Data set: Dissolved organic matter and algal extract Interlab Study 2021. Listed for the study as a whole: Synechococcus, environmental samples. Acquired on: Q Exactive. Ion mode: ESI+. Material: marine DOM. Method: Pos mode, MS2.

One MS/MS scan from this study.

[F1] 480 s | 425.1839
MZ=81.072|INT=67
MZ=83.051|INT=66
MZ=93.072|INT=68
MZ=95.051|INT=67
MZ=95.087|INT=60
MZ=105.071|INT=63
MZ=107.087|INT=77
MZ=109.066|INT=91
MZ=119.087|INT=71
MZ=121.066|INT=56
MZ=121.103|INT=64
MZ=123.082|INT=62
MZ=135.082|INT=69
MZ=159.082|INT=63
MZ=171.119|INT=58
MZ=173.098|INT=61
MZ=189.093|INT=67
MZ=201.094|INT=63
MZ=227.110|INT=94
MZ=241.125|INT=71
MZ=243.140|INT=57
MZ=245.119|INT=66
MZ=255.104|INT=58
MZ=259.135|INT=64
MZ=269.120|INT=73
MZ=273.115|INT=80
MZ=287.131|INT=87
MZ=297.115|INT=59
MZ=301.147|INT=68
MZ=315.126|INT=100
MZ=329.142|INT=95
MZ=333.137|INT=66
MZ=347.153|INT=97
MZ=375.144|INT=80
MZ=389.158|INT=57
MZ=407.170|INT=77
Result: Composition C21H29O9+; not identified further.
Peak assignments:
m/z 347.153 C19H23O6+ loss of C2H6O3
m/z 333.137 C18H21O6+ loss of C3H8O3
m/z 329.142 C19H21O5+ loss of C2H8O4
m/z 315.126 C18H19O5+
m/z 301.147 C18H21O4+
m/z 297.115 C18H17O4+
m/z 287.131 C17H19O4+
m/z 273.115 C16H17O4+
m/z 259.135 C16H19O3+
m/z 245.119 C15H17O3+
m/z 243.140 C16H19O2+
m/z 241.125 C16H17O2+
m/z 227.110 C15H15O2+
m/z 201.094 C13H13O2+
m/z 189.093 C12H13O2+
m/z 173.098 C12H13O+
m/z 171.119 C13H15+
m/z 159.082 C11H11O+
m/z 121.066 C8H9O+
m/z 119.087 C9H11+
m/z 109.066 C7H9O+
m/z 107.087 C8H11+
m/z 105.071 C8H9+
m/z 95.087 C7H11+
m/z 95.051 C6H7O+
m/z 93.072 C7H9+
m/z 83.051 C5H7O+
m/z 81.072 C6H9+
